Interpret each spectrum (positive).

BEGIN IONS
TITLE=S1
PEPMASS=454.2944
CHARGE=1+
95.0863 7 C7H11+
155.0113 8 C3H8O5P+
173.0160 5
239.2378 8 C16H31O+
257.2428 6
282.2787 23 C18H36NO+
283.2839 11
313.2747 100 C19H37O3+
314.2755 20
431.1252 6
END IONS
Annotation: Level 3: LPE 16:0 | C21H44NO7P | [M+H]+. Branching and the place of the chain on the backbone are not determined. Elutes at 403 s.

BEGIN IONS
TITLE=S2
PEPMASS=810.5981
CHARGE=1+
184.0732 100
185.0753 11
218.1990 6
313.6702 6
398.2207 6
431.2514 6
471.3502 6
530.3567 10
552.5135 7 C38H66NO+
810.6021 13 precursor
END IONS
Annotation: Lipid: PC 38:4 (C46H84NO8P, [M+H]+). Elutes at 425 s.

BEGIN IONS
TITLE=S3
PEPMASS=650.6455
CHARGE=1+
108.0948 10
252.2687 25 C17H34N+
264.2672 100
264.3081 16
265.2725 21
282.2803 33 C18H36NO+
292.2999 16 C20H38N+
360.3786 10
509.4544 11
648.6347 10
END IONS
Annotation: Fragments are those of a ceramide. Mass fits Cer 18:1;O2/24:0, C42H83NO3, as [M+H]+. Elutes at 715 s.

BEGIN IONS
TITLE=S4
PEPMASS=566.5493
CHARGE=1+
236.2395 7
252.2724 9
264.2686 100 C18H34N+
264.3077 7
265.2708 14
267.2336 7 C17H31O2+
282.2774 16
282.3185 8
310.3086 6
564.6085 9
END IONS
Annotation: Head-group and chain ions give ceramide: Cer 18:1;O2/18:0, C36H71NO3, [M+H]+. Elutes at 747 s.

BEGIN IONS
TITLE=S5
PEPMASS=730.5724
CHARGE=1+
184.0730 100
188.1021 21
219.0660 17 C12H11O4+
279.2522 18
339.2871 39
340.2981 19
364.2906 26
589.5630 32
590.5660 21 C35H77NO3P+
591.5378 21 C38H71O4+
END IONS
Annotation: Level 4: C41H81NO7P+. Elutes at 774 s.

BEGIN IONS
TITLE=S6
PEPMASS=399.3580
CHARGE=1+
107.0509 6
133.0632 4
179.1468 5
239.2361 6 C16H31O+
288.3047 5
296.2949 100 C19H38NO+
297.2971 32
298.3012 11
352.2778 5
379.3107 7
END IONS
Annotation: Ion C23H47N2O3+, likely [M+H]+ of C23H46N2O3; structure open. Class: Carboxylic acids and derivatives. Elutes at 405 s.
Chance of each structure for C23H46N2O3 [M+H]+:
  pendecamaine, CCCCCCCCCCCCCCCC(=O)NCCC[N+](C)(C)CC(=O)[O-]: 0.49
  none of these: 0.51

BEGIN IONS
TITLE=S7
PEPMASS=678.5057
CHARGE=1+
125.1317 7 C9H17+
184.0831 12
239.2436 9
268.2649 13 C17H34NO+
292.2961 8
313.2740 9 C19H37O3+
536.4982 8
536.5334 14
537.4868 100 C34H65O4+
538.4935 23
END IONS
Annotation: phosphatidylethanolamine; PE 31:0; C36H72NO8P; [M+H]+. Elutes at 587 s.

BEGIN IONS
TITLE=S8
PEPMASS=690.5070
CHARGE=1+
127.0757 13 C7H11O2+
184.0725 100
279.2328 13 C18H31O2+
280.2614 13
339.2884 24 C21H39O3+
549.4877 53 C35H65O4+
550.5107 51
551.5211 17
552.5327 36
553.5389 18
END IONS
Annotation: Composition C37H73NO8P+; not identified further. Class: Glycerophospholipids. Elutes at 509 s.

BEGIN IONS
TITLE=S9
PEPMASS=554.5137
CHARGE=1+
252.2686 24 C17H34N+
253.2717 11
264.2683 100 C18H34N+
265.2718 25
266.2775 5
272.2564 8
282.2784 25 C18H36NO+
506.4874 6
518.4915 8 C34H64NO2+
551.6324 7
END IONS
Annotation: Ion C34H68NO4+, likely [M+H]+ of C34H67NO4; structure open. Elutes at 740 s.

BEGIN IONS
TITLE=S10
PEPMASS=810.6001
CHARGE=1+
184.0728 100
193.2269 7
205.0937 7
207.9990 6
334.2150 7 C16H33NO4P+
503.3860 6 C28H56O5P+
530.3554 11
552.5069 6
627.5359 6 C41H71O4+
810.6099 16 precursor
END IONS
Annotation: [M+H]+ of PC 38:4, C46H84NO8P (rule-based lipid annotation). Elutes at 429 s.

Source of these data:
Species: Homo sapiens sputum microbiota
MS platform: maXis
This injection: material: cystic fibrosis sputum; treatment: sputum alone (no food)
Title: CF Sputum vs. Food
MassIVE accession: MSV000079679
